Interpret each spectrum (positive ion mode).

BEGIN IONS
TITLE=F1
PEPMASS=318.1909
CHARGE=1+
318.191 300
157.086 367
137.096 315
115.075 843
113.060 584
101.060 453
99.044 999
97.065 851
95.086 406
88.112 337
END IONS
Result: Assigned ions: 99.044 C5H7O2+, 97.065 C6H9O+. The ion is C15H28NO6+. Confidence 0.98. Elutes at 29.7 min. CE 30.

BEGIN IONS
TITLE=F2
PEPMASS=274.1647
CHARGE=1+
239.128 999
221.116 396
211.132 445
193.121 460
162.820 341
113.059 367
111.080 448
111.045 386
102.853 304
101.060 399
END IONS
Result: Fragment formulas: 239.128 C13H19O4+, 193.121 C12H17O2+, 111.080 C7H11O+. Likely formula C13H20O5 ([M+NH4]+, ion C13H24NO5+). Confidence 0.94. Elutes at 29.8 min. CE 30.
Structure candidates for C13H20O5 [M+NH4]+, most likely first: 0.19 CC1CC(C)(C2OC(=O)C(C)C(O)C2C)OC1=O; 0.08 CC(=O)C1(C)CC2(O)CC(C)(C(C)=O)OC2(C)O1; 0.73 not listed

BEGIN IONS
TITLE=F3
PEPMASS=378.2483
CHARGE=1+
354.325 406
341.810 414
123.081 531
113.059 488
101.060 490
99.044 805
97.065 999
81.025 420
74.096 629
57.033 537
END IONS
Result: Fragment formulas: 123.081 C8H11O+, 99.044 C5H7O2+, 97.065 C6H9O+, 57.033 C3H5O+. The ion is C18H36NO7+. Confidence 0.98. Elutes at 29.8 min. CE 30.

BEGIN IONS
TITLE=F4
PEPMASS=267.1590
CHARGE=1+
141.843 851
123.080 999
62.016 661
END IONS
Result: The ion is C15H23O4+. Confidence 0.96. Elutes at 29.8 min. CE 30.

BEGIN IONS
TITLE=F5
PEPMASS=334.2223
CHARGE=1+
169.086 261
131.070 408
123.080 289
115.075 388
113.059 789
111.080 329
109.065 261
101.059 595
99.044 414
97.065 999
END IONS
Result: Likely formula C16H28O6 ([M+NH4]+, ion C16H32NO6+). Confidence 0.94. Elutes at 29.8 min. CE 30.

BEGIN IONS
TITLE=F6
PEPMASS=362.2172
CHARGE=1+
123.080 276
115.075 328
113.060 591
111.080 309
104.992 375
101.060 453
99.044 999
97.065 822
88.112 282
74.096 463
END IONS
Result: The ion is C17H32NO7+. Confidence 0.98. Elutes at 29.8 min. CE 30.

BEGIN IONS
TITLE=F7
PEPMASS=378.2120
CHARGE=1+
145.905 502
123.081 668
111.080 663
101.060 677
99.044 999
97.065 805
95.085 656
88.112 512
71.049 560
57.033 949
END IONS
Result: Fragments: 99.044 C5H7O2+, 97.065 C6H9O+, 57.033 C3H5O+. Ion formula probably C17H32NO8+. Confidence 0.51. Elutes at 29.8 min. CE 30.

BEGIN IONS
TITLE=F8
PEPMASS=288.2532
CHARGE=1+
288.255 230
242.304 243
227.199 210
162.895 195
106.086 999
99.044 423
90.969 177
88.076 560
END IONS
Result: [M+H]+ of C16H33NO3: Lauryl diethanolamide, CCCCCCCCCCCC(=O)N(CCO)CCO, or an isomer much like it. Class: Fatty Acyls. Confidence 0.94. Elutes at 29.9 min. CE 30.
Structure candidates for C16H33NO3 [M+H]+, most likely first: 0.15 Lauryl diethanolamide, CCCCCCCCCCCC(=O)N(CCO)CCO; 0.85 not listed

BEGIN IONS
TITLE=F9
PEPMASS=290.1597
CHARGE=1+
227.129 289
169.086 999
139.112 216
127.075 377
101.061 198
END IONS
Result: Peaks explained: 169.086 C9H13O3+, 139.112 C9H15O+, 127.075 C7H11O2+. The ion is C13H24NO6+. Confidence 0.95. Elutes at 29.9 min. CE 30.

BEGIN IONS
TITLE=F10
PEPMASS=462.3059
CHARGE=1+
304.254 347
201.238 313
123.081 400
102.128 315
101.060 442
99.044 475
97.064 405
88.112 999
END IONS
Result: Ion formula probably C23H44NO8+. This ion alone may not settle the call. Confidence 0.70. Elutes at 29.9 min. CE 30.

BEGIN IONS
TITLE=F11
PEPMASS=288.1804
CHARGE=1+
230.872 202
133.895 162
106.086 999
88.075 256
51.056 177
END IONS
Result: The ion is C14H26NO5+. Confidence 0.97. Elutes at 29.9 min. CE 30.

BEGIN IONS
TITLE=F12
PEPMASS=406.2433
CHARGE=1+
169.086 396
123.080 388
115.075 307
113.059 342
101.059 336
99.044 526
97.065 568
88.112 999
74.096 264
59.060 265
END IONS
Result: Ion formula probably C19H36NO8+. Confidence 0.76. Elutes at 29.9 min. CE 30.

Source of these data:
Organism or sample type: Caenorhabditis elegans
MS platform: Thermo Orbitrap ID-X Tribrid
Sample metadata: time: day 1 adult; genotype: wild type; medium: NGM plates with OP50, 51 mM NaCl; material: whole worms (day 1 adults); method: positive mode lipidomics, C18; chromatography: Reversed phase; Thermo Accucore Vanquish C18+ UHPLC (100 x 2.1mm, 1.5um)
Study: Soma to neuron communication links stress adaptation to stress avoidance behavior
